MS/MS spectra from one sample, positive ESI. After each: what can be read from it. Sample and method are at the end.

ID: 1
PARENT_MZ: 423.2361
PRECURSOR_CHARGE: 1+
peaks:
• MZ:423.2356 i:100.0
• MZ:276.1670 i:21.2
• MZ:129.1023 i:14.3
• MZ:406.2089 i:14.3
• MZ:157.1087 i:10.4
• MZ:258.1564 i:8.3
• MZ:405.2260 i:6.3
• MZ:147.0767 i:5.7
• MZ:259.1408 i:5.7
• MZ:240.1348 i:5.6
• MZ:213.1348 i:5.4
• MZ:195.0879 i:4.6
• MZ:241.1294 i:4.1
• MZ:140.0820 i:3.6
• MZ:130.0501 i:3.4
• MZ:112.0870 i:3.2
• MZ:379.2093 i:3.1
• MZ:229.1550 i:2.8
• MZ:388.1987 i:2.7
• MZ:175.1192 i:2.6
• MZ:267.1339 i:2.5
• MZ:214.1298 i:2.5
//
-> Likely formula C19H30N6O5 ([M+H]+, ion C19H31N6O5+). Confidence 0.99. Retention time: 36 s.
Annotated peaks: 423.2356 C19H31N6O5+ precursor | 406.2089 C19H28N5O5+ (NH3 lost) | 405.2260 C19H29N6O4+ (H2O lost) | 388.1987 C19H26N5O4+ (H2O + NH3 lost) | 379.2093 C17H27N6O4+ (C2H4O lost) | 276.1670 C10H22N5O4+ | 267.1339 C13H19N2O4+ | 259.1408 C10H19N4O4+ | 258.1564 C10H20N5O3+ | 241.1294 C10H17N4O3+ | 240.1348 C11H18N3O3+ | 229.1550 C11H21N2O3+ | 214.1298 C8H16N5O2+ | 213.1348 C9H17N4O2+ | 195.0879 C8H11N4O2+ | 175.1192 C6H15N4O2+ | 157.1087 C6H13N4O+ | 147.0767 C5H11N2O3+ | 140.0820 C6H10N3O+ | 130.0501 C5H8NO3+ | 129.1023 C6H13N2O+ | 112.0870 C5H10N3+

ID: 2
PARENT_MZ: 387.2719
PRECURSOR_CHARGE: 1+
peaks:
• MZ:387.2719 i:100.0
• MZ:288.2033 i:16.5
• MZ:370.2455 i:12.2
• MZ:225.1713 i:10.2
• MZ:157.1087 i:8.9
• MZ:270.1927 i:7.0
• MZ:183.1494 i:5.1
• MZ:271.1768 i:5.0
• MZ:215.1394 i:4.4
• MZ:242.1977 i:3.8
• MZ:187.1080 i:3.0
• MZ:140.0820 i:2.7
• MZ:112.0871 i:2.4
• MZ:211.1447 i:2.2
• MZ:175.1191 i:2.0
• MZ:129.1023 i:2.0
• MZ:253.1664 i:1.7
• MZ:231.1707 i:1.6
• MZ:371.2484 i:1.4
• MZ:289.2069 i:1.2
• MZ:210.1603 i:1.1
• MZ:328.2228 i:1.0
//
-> Likely formula C17H34N6O4 ([M+H]+, ion C17H35N6O4+). Confidence 0.98. Retention time: 37 s.
Annotated peaks: 387.2719 C17H35N6O4+ precursor | 370.2455 C17H32N5O4+ (NH3 lost) | 328.2228 C16H30N3O4+ (CH5N3 lost) | 288.2033 C12H26N5O3+ (C5H9NO lost) | 271.1768 C12H23N4O3+ | 270.1927 C12H24N5O2+ | 253.1664 C12H21N4O2+ | 242.1977 C11H24N5O+ | 231.1707 C11H23N2O3+ | 225.1713 C11H21N4O+ | 215.1394 C10H19N2O3+ | 211.1447 C11H19N2O2+ | 210.1603 C11H20N3O+ | 187.1080 C8H15N2O3+ | 183.1494 C10H19N2O+ | 175.1191 C6H15N4O2+ | 157.1087 C6H13N4O+ | 140.0820 C6H10N3O+ | 129.1023 C6H13N2O+ | 112.0871 C5H10N3+

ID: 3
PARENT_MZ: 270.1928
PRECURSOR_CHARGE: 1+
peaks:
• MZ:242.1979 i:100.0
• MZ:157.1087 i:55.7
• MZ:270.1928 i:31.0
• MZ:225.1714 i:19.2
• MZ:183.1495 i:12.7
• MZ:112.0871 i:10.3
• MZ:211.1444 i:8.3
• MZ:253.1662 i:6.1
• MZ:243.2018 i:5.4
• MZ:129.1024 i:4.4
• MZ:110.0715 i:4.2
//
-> Composition C12H24N5O2+; not identified further. Confidence 0.93. Retention time: 39 s.
Annotated peaks: 270.1928 C12H24N5O2+ precursor | 253.1662 C12H21N4O2+ (NH3 lost) | 242.1979 C11H24N5O+ (CO lost) | 225.1714 C11H21N4O+ (CH3NO lost) | 211.1444 C11H19N2O2+ (CH5N3 lost) | 183.1495 C10H19N2O+ (C2H5N3O lost) | 157.1087 C6H13N4O+ | 129.1024 C6H13N2O+ | 112.0871 C5H10N3+ | 110.0715 C5H8N3+

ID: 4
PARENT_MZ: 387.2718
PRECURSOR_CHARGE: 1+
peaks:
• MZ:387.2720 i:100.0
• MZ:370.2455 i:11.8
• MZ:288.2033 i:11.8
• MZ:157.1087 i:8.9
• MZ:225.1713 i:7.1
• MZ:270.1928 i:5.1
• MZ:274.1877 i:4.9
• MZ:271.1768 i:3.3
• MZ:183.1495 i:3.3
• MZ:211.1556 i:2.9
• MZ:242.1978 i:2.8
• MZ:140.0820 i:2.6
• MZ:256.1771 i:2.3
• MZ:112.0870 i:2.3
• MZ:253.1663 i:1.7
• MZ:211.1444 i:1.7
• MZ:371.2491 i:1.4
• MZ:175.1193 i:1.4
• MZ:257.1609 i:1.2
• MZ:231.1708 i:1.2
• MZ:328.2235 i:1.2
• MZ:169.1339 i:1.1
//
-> Likely formula C17H34N6O4 ([M+H]+, ion C17H35N6O4+). Likely class: Polypeptides. Confidence 0.97. Retention time: 42 s.
Possible structures for C17H34N6O4 [M+H]+ (probability): Arg-Val-Ile, CCC(C)C(NC(=O)C(NC(=O)C(N)CCCN=C(N)N)C(C)C)C(=O)O 0.13 | other 0.87
Annotated peaks: 387.2720 C17H35N6O4+ precursor | 370.2455 C17H32N5O4+ (NH3 lost) | 328.2235 C16H30N3O4+ (CH5N3 lost) | 288.2033 C12H26N5O3+ (C5H9NO lost) | 274.1877 C11H24N5O3+ | 271.1768 C12H23N4O3+ | 270.1928 C12H24N5O2+ | 257.1609 C11H21N4O3+ | 256.1771 C11H22N5O2+ | 253.1663 C12H21N4O2+ | 242.1978 C11H24N5O+ | 231.1708 C11H23N2O3+ | 225.1713 C11H21N4O+ | 211.1556 C10H19N4O+ | 211.1444 C11H19N2O2+ | 183.1495 C10H19N2O+ | 175.1193 C6H15N4O2+ | 169.1339 C9H17N2O+ | 157.1087 C6H13N4O+ | 140.0820 C6H10N3O+ | 112.0870 C5H10N3+

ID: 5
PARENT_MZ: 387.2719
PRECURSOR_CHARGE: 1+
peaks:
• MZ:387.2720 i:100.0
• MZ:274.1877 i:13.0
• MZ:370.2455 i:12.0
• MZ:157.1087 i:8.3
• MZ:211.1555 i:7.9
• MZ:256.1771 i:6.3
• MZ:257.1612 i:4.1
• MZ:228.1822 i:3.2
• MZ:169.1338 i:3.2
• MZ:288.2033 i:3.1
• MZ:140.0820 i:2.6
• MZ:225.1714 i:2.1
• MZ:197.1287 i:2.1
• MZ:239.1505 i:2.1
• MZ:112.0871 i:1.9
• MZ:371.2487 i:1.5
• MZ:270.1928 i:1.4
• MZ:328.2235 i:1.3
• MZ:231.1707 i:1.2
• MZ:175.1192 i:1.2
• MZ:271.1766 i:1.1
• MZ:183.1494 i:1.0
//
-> Likely formula C17H34N6O4 ([M+H]+, ion C17H35N6O4+). Confidence 0.98. Retention time: 48 s.
Possible structures for C17H34N6O4 [M+H]+ (probability): Arg-Val-Ile, CCC(C)C(NC(=O)C(NC(=O)C(N)CCCN=C(N)N)C(C)C)C(=O)O 0.13 | other 0.87
Annotated peaks: 387.2720 C17H35N6O4+ precursor | 370.2455 C17H32N5O4+ (NH3 lost) | 328.2235 C16H30N3O4+ (CH5N3 lost) | 288.2033 C12H26N5O3+ (C5H9NO lost) | 274.1877 C11H24N5O3+ | 271.1766 C12H23N4O3+ | 270.1928 C12H24N5O2+ | 257.1612 C11H21N4O3+ | 256.1771 C11H22N5O2+ | 239.1505 C11H19N4O2+ | 231.1707 C11H23N2O3+ | 228.1822 C10H22N5O+ | 225.1714 C11H21N4O+ | 211.1555 C10H19N4O+ | 197.1287 C10H17N2O2+ | 183.1494 C10H19N2O+ | 175.1192 C6H15N4O2+ | 169.1338 C9H17N2O+ | 157.1087 C6H13N4O+ | 140.0820 C6H10N3O+ | 112.0871 C5H10N3+

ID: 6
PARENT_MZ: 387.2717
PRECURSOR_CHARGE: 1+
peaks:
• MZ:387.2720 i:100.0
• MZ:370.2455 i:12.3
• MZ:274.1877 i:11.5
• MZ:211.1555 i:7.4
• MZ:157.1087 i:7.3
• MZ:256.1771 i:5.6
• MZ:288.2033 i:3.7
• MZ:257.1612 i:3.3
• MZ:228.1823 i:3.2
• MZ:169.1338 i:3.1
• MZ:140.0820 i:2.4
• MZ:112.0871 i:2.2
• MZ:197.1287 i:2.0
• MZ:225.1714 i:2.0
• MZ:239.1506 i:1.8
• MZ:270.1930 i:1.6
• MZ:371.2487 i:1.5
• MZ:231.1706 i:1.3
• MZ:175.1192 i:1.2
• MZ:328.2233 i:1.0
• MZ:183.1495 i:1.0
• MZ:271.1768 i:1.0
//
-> Likely formula C17H34N6O4 ([M+H]+, ion C17H35N6O4+). Confidence 0.98. Retention time: 53 s.
Possible structures for C17H34N6O4 [M+H]+ (probability): Arg-Val-Ile, CCC(C)C(NC(=O)C(NC(=O)C(N)CCCN=C(N)N)C(C)C)C(=O)O 0.13 | other 0.87
Annotated peaks: 387.2720 C17H35N6O4+ precursor | 370.2455 C17H32N5O4+ (NH3 lost) | 328.2233 C16H30N3O4+ (CH5N3 lost) | 288.2033 C12H26N5O3+ (C5H9NO lost) | 274.1877 C11H24N5O3+ | 271.1768 C12H23N4O3+ | 270.1930 C12H24N5O2+ | 257.1612 C11H21N4O3+ | 256.1771 C11H22N5O2+ | 239.1506 C11H19N4O2+ | 231.1706 C11H23N2O3+ | 228.1823 C10H22N5O+ | 225.1714 C11H21N4O+ | 211.1555 C10H19N4O+ | 197.1287 C10H17N2O2+ | 183.1495 C10H19N2O+ | 175.1192 C6H15N4O2+ | 169.1338 C9H17N2O+ | 157.1087 C6H13N4O+ | 140.0820 C6H10N3O+ | 112.0871 C5H10N3+

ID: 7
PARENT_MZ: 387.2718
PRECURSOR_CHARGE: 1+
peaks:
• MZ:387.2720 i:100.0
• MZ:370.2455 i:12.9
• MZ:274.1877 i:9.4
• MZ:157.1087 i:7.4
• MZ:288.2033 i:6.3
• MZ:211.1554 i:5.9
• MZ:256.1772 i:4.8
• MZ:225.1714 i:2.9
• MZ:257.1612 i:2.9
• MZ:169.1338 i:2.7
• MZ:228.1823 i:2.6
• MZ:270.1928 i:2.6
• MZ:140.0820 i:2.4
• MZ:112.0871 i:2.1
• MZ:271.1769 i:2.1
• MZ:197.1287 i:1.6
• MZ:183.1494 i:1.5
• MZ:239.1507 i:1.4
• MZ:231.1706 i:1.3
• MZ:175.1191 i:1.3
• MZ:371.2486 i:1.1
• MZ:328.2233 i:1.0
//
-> Composition C17H35N6O4+; not identified further. Confidence 1.00. Retention time: 58 s.
Annotated peaks: 387.2720 C17H35N6O4+ precursor | 370.2455 C17H32N5O4+ (NH3 lost) | 328.2233 C16H30N3O4+ (CH5N3 lost) | 288.2033 C12H26N5O3+ (C5H9NO lost) | 274.1877 C11H24N5O3+ | 271.1769 C12H23N4O3+ | 270.1928 C12H24N5O2+ | 257.1612 C11H21N4O3+ | 256.1772 C11H22N5O2+ | 239.1507 C11H19N4O2+ | 231.1706 C11H23N2O3+ | 228.1823 C10H22N5O+ | 225.1714 C11H21N4O+ | 211.1554 C10H19N4O+ | 197.1287 C10H17N2O2+ | 183.1494 C10H19N2O+ | 175.1191 C6H15N4O2+ | 169.1338 C9H17N2O+ | 157.1087 C6H13N4O+ | 140.0820 C6H10N3O+ | 112.0871 C5H10N3+

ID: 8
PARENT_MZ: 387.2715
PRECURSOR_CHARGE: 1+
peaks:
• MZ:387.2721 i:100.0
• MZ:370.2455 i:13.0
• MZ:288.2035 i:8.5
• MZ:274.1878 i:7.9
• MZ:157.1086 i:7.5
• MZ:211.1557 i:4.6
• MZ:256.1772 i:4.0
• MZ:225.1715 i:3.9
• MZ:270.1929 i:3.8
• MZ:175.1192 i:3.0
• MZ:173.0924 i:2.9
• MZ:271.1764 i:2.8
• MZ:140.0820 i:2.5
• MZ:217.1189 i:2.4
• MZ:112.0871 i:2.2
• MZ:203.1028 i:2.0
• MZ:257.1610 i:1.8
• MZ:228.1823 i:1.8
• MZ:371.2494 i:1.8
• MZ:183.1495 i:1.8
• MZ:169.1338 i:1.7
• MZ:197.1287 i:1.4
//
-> Composition C17H35N6O4+; not identified further. Likely class: Polypeptides. Confidence 1.00. Retention time: 64 s.
Annotated peaks: 387.2721 C17H35N6O4+ precursor | 370.2455 C17H32N5O4+ (NH3 lost) | 288.2035 C12H26N5O3+ (C5H9NO lost) | 274.1878 C11H24N5O3+ | 271.1764 C12H23N4O3+ | 270.1929 C12H24N5O2+ | 257.1610 C11H21N4O3+ | 256.1772 C11H22N5O2+ | 228.1823 C10H22N5O+ | 225.1715 C11H21N4O+ | 217.1189 C9H17N2O4+ | 211.1557 C10H19N4O+ | 203.1028 C8H15N2O4+ | 197.1287 C10H17N2O2+ | 183.1495 C10H19N2O+ | 175.1192 C6H15N4O2+ | 173.0924 C7H13N2O3+ | 169.1338 C9H17N2O+ | 157.1086 C6H13N4O+ | 140.0820 C6H10N3O+ | 112.0871 C5H10N3+

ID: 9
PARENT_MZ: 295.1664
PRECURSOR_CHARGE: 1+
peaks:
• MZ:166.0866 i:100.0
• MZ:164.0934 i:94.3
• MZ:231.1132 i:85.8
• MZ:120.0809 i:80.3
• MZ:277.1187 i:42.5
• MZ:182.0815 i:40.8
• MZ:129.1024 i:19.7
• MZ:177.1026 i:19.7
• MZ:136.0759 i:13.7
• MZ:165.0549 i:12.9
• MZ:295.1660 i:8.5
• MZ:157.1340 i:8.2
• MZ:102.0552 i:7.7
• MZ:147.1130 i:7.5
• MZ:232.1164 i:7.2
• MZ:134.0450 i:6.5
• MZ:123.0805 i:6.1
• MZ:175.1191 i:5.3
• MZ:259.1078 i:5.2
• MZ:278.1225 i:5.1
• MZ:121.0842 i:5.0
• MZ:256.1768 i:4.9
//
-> Likely formula C15H22N2O4 ([M+H]+, ion C15H23N2O4+). Confidence 0.92. Retention time: 65 s.
Annotated peaks: 295.1660 C15H23N2O4+ precursor | 231.1132 C13H15N2O2+ (C2H8O2 lost) | 182.0815 C9H12NO3+ | 177.1026 C10H13N2O+ | 166.0866 C9H12NO2+ | 165.0549 C9H9O3+ | 157.1340 C8H17N2O+ | 147.1130 C6H15N2O2+ | 136.0759 C8H10NO+ | 134.0450 C4H8NO4+ | 129.1024 C6H13N2O+ | 123.0805 C8H11O+ | 120.0809 C8H10N+ | 102.0552 C4H8NO2+

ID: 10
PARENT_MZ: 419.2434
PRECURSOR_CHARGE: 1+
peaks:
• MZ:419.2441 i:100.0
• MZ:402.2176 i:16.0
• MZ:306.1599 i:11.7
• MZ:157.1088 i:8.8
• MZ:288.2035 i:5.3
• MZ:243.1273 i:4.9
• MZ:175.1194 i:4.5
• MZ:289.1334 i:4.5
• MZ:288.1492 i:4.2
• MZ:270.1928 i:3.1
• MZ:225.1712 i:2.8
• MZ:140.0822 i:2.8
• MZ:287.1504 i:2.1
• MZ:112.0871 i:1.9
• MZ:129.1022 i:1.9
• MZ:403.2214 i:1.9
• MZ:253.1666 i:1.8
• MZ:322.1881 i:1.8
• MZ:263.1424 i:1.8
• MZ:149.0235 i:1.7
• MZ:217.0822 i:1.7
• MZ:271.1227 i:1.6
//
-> Likely formula C17H34N6O4S ([M+H]+, ion C17H35N6O4S+). Likely class: Polypeptides. Confidence 0.93. Retention time: 73 s.
Annotated peaks: 419.2441 C17H35N6O4S+ precursor | 402.2176 C17H32N5O4S+ (NH3 lost) | 322.1881 C15H24N5O3+ (C2H11NOS lost) | 306.1599 C11H24N5O3S+ | 289.1334 C11H21N4O3S+ | 288.2035 C12H26N5O3+ | 288.1492 C11H22N5O2S+ | 287.1504 C7H23N6O4S+ | 271.1227 C11H19N4O2S+ | 270.1928 C12H24N5O2+ | 263.1424 C11H23N2O3S+ | 253.1666 C12H21N4O2+ | 243.1273 C10H19N4OS+ | 225.1712 C11H21N4O+ | 175.1194 C6H15N4O2+ | 157.1088 C6H13N4O+ | 140.0822 C6H10N3O+ | 129.1022 C6H13N2O+ | 112.0871 C5H10N3+

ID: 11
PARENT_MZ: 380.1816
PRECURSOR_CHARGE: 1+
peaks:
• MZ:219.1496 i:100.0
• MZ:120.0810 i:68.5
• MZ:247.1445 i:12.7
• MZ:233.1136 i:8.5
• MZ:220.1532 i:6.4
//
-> Likely formula C18H25N3O6 ([M+H]+, ion C18H26N3O6+). Likely class: Polypeptides. Confidence 0.99. Retention time: 74 s.
Possible structures for C18H25N3O6 [M+H]+ (probability): Phe-Val-Asp, CC(C)C(NC(=O)C(N)Cc1ccccc1)C(=O)NC(CC(=O)O)C(=O)O 0.19 | Val-Phe-Asp, CC(C)C(N)C(=O)NC(Cc1ccccc1)C(=O)NC(CC(=O)O)C(=O)O 0.03 | other 0.78
Annotated peaks: 247.1445 C14H19N2O2+ | 233.1136 C9H17N2O5+ | 219.1496 C13H19N2O+ | 120.0810 C8H10N+

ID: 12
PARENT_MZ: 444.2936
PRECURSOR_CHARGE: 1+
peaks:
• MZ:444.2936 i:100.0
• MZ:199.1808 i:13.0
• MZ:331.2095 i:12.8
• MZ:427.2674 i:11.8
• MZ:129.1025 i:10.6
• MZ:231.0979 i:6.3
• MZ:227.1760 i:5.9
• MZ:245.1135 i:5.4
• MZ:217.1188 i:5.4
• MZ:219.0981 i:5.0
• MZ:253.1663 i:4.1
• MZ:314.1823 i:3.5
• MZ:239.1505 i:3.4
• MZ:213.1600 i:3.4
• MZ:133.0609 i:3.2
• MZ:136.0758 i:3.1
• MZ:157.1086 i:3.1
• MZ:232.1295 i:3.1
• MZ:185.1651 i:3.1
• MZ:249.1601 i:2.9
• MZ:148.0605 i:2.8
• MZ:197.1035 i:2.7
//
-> Likely formula C19H37N7O5 ([M+H]+, ion C19H38N7O5+). Confidence 0.94. Retention time: 82 s.
Annotated peaks: 444.2936 C19H38N7O5+ precursor | 427.2674 C19H35N6O5+ (NH3 lost) | 331.2095 C13H27N6O4+ | 314.1823 C13H24N5O4+ | 253.1663 C12H21N4O2+ | 249.1601 C14H21N2O2+ | 245.1135 C10H17N2O5+ | 239.1505 C11H19N4O2+ | 232.1295 C9H18N3O4+ | 231.0979 C9H15N2O5+ | 227.1760 C12H23N2O2+ | 219.0981 C8H15N2O5+ | 217.1188 C9H17N2O4+ | 213.1600 C11H21N2O2+ | 199.1808 C11H23N2O+ | 197.1035 C8H13N4O2+ | 185.1651 C10H21N2O+ | 157.1086 C6H13N4O+ | 148.0605 C5H10NO4+ | 136.0758 C8H10NO+ | 133.0609 C4H9N2O3+ | 129.1025 C6H13N2O+

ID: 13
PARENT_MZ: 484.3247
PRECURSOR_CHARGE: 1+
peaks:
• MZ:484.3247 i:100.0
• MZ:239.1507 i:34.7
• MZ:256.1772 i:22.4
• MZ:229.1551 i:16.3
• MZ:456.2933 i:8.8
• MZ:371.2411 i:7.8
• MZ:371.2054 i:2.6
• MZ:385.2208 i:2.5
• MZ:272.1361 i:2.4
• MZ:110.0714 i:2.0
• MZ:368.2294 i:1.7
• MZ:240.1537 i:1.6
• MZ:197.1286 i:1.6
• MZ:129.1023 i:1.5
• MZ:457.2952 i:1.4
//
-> Likely formula C22H41N7O5 ([M+H]+, ion C22H42N7O5+). Confidence 0.99. Retention time: 87 s.
Annotated peaks: 484.3247 C22H42N7O5+ precursor | 456.2933 C20H38N7O5+ (C2H4 lost) | 385.2208 C16H29N6O5+ (C6H13N lost) | 371.2411 C16H31N6O4+ | 371.2054 C15H27N6O5+ | 368.2294 C17H30N5O4+ | 272.1361 C10H18N5O4+ | 256.1772 C11H22N5O2+ | 239.1507 C11H19N4O2+ | 229.1551 C11H21N2O3+ | 197.1286 C10H17N2O2+ | 129.1023 C6H13N2O+ | 110.0714 C5H8N3+

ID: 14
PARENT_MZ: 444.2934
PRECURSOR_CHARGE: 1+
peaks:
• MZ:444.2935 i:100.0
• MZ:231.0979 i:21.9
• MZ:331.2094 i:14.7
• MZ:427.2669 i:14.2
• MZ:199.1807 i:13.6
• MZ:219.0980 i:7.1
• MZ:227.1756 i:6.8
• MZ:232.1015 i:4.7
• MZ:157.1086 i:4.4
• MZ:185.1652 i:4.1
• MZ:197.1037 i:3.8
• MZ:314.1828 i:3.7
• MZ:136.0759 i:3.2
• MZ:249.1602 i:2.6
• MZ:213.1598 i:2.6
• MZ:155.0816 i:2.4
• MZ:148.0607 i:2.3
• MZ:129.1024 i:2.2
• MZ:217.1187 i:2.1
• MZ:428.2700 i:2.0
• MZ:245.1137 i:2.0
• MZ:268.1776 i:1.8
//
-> Likely formula C19H37N7O5 ([M+H]+, ion C19H38N7O5+). Confidence 0.97. Retention time: 87 s.
Annotated peaks: 444.2935 C19H38N7O5+ precursor | 427.2669 C19H35N6O5+ (NH3 lost) | 331.2094 C13H27N6O4+ | 314.1828 C13H24N5O4+ | 268.1776 C12H22N5O2+ | 249.1602 C14H21N2O2+ | 245.1137 C10H17N2O5+ | 231.0979 C9H15N2O5+ | 227.1756 C12H23N2O2+ | 219.0980 C8H15N2O5+ | 217.1187 C9H17N2O4+ | 213.1598 C11H21N2O2+ | 199.1807 C11H23N2O+ | 197.1037 C8H13N4O2+ | 185.1652 C10H21N2O+ | 157.1086 C6H13N4O+ | 155.0816 C7H11N2O2+ | 148.0607 C5H10NO4+ | 136.0759 C8H10NO+ | 129.1024 C6H13N2O+

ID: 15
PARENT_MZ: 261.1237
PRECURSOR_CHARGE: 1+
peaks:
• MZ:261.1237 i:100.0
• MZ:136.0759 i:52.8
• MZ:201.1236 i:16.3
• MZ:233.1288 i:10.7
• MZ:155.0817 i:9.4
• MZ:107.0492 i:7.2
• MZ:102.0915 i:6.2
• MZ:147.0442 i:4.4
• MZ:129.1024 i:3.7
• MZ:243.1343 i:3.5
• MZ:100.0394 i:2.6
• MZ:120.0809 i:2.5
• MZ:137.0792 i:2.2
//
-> cyclo(tyrosyl-prolyl), O=C1NC(Cc2ccc(O)cc2)C(=O)N2CCCC12 or a close isomer (C14H16N2O3, [M+H]+). Likely class: Carboxylic acids and derivatives. Confidence 0.96. Retention time: 90 s.
Possible structures for C14H16N2O3 [M+H]+ (probability): cyclo(tyrosyl-prolyl), O=C1NC(Cc2ccc(O)cc2)C(=O)N2CCCC12 0.50 | other 0.50
Annotated peaks: 261.1237 C14H17N2O3+ precursor | 233.1288 C13H17N2O2+ (CO lost) | 155.0817 C7H11N2O2+ | 147.0442 C9H7O2+ | 136.0759 C8H10NO+ | 129.1024 C6H13N2O+ | 120.0809 C8H10N+ | 107.0492 C7H7O+ | 102.0915 C5H12NO+ | 100.0394 C4H6NO2+

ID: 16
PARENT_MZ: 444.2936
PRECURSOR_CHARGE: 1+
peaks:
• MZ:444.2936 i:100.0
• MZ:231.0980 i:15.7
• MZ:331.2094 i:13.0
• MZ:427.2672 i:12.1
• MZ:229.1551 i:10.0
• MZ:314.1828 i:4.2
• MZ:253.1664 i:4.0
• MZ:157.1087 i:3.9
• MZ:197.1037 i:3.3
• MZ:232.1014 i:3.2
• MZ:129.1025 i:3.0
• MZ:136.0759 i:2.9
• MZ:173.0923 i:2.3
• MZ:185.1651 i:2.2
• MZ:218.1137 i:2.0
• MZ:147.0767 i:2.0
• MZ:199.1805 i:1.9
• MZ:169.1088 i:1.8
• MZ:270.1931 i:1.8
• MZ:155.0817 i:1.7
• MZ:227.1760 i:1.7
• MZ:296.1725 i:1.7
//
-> Likely formula C19H37N7O5 ([M+H]+, ion C19H38N7O5+). Confidence 0.94. Retention time: 93 s.
Annotated peaks: 444.2936 C19H38N7O5+ precursor | 427.2672 C19H35N6O5+ (NH3 lost) | 331.2094 C13H27N6O4+ | 314.1828 C13H24N5O4+ | 296.1725 C13H22N5O3+ | 270.1931 C12H24N5O2+ | 253.1664 C12H21N4O2+ | 231.0980 C9H15N2O5+ | 229.1551 C11H21N2O3+ | 227.1760 C12H23N2O2+ | 218.1137 C8H16N3O4+ | 199.1805 C11H23N2O+ | 197.1037 C8H13N4O2+ | 185.1651 C10H21N2O+ | 173.0923 C7H13N2O3+ | 169.1088 C7H13N4O+ | 157.1087 C6H13N4O+ | 155.0817 C7H11N2O2+ | 147.0767 C5H11N2O3+ | 136.0759 C8H10NO+ | 129.1025 C6H13N2O+

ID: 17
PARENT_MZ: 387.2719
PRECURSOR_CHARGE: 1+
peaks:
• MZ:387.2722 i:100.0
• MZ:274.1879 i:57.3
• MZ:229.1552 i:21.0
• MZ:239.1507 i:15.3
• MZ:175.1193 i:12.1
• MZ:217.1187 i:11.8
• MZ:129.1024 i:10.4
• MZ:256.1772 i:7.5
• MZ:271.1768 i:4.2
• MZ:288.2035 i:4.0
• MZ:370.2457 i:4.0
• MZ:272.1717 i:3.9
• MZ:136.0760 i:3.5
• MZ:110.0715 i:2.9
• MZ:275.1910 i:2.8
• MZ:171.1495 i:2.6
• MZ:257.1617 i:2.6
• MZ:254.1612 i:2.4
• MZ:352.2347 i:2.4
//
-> Likely formula C17H34N6O4 ([M+H]+, ion C17H35N6O4+). Likely class: Polypeptides. Confidence 0.98. Retention time: 94 s.
Annotated peaks: 387.2722 C17H35N6O4+ precursor | 370.2457 C17H32N5O4+ (NH3 lost) | 352.2347 C17H30N5O3+ (H2O + NH3 lost) | 288.2035 C12H26N5O3+ (C5H9NO lost) | 274.1879 C11H24N5O3+ | 272.1717 C11H22N5O3+ | 271.1768 C12H23N4O3+ | 257.1617 C11H21N4O3+ | 256.1772 C11H22N5O2+ | 254.1612 C11H20N5O2+ | 239.1507 C11H19N4O2+ | 229.1552 C11H21N2O3+ | 217.1187 C9H17N2O4+ | 175.1193 C6H15N4O2+ | 171.1495 C9H19N2O+ | 136.0760 C8H10NO+ | 129.1024 C6H13N2O+ | 110.0715 C5H8N3+

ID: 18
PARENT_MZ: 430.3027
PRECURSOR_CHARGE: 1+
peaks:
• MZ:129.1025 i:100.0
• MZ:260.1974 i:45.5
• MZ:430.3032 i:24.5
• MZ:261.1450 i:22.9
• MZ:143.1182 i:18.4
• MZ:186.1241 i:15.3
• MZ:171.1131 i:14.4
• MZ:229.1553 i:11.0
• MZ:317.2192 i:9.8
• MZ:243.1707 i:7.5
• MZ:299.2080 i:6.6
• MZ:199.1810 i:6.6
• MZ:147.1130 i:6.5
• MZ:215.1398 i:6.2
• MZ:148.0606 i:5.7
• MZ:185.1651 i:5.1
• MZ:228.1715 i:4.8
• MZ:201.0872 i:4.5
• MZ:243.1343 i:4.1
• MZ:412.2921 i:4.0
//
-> Likely formula C20H39N5O5 ([M+H]+, ion C20H40N5O5+). Confidence 0.97. Retention time: 95 s.
Annotated peaks: 430.3032 C20H40N5O5+ precursor | 412.2921 C20H38N5O4+ (H2O lost) | 317.2192 C14H29N4O4+ | 299.2080 C14H27N4O3+ | 261.1450 C11H21N2O5+ | 260.1974 C12H26N3O3+ | 243.1707 C12H23N2O3+ | 243.1343 C11H19N2O4+ | 229.1553 C11H21N2O3+ | 228.1715 C11H22N3O2+ | 215.1398 C10H19N2O3+ | 201.0872 C8H13N2O4+ | 199.1810 C11H23N2O+ | 186.1241 C8H16N3O2+ | 185.1651 C10H21N2O+ | 171.1131 C8H15N2O2+ | 148.0606 C5H10NO4+ | 147.1130 C6H15N2O2+ | 143.1182 C7H15N2O+ | 129.1025 C6H13N2O+

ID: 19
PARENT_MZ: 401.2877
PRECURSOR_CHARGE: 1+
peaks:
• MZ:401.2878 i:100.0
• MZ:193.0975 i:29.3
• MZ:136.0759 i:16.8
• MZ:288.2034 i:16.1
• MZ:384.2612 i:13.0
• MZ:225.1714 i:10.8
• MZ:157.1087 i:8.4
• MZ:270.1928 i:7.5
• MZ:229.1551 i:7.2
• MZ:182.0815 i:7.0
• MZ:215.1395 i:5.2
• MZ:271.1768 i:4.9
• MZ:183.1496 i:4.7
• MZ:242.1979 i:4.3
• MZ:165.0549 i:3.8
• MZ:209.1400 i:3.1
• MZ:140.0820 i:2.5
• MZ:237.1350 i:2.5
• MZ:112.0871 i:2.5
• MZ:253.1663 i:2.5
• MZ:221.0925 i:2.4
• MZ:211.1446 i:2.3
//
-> Composition C18H37N6O4+; not identified further. Confidence 1.00. Retention time: 100 s.
Annotated peaks: 401.2878 C18H37N6O4+ precursor | 384.2612 C18H34N5O4+ (NH3 lost) | 288.2034 C12H26N5O3+ | 271.1768 C12H23N4O3+ | 270.1928 C12H24N5O2+ | 253.1663 C12H21N4O2+ | 242.1979 C11H24N5O+ | 229.1551 C11H21N2O3+ | 225.1714 C11H21N4O+ | 215.1395 C10H19N2O3+ | 211.1446 C11H19N2O2+ | 209.1400 C10H17N4O+ | 193.0975 C10H13N2O2+ | 183.1496 C10H19N2O+ | 182.0815 C9H12NO3+ | 165.0549 C9H9O3+ | 157.1087 C6H13N4O+ | 140.0820 C6H10N3O+ | 136.0759 C8H10NO+ | 112.0871 C5H10N3+

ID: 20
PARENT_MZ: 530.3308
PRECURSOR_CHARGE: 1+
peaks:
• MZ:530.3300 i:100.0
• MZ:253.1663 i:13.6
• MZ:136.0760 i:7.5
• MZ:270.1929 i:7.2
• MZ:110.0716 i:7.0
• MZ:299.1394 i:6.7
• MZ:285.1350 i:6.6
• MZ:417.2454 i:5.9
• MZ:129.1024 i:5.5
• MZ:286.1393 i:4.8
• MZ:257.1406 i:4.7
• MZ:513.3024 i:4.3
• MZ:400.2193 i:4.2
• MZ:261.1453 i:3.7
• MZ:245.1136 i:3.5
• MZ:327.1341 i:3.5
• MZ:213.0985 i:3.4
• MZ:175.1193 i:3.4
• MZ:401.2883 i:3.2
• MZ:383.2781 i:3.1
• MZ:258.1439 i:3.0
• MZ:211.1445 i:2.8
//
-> Best ion formula, uncertain: C23H44N7O7+. Confidence 0.59. Retention time: 102 s.
Annotated peaks: 530.3300 C23H44N7O7+ precursor | 513.3024 C23H41N6O7+ (NH3 lost) | 417.2454 C17H33N6O6+ | 401.2883 C18H37N6O4+ | 400.2193 C17H30N5O6+ | 286.1393 C12H20N3O5+ | 285.1350 C15H17N4O2+ | 270.1929 C12H24N5O2+ | 258.1439 C9H18N6O3+• | 257.1406 C14H17N4O+ | 253.1663 C12H21N4O2+ | 245.1136 C10H17N2O5+ | 213.0985 C8H13N4O3+ | 211.1445 C11H19N2O2+ | 175.1193 C6H15N4O2+ | 136.0760 C8H10NO+ | 129.1024 C6H13N2O+ | 110.0716 C5H8N3+

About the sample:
Source: Streptomyces sp.
MS platform: Q Exactive
Preparation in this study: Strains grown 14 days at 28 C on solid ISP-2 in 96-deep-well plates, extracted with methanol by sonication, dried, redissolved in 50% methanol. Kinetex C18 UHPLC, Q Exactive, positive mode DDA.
This injection: medium: ISP-2 agar; material: culture extract; method: C18 reversed phase, positive mode DDA, Q Exactive; time: 14 days; extract: methanol
Data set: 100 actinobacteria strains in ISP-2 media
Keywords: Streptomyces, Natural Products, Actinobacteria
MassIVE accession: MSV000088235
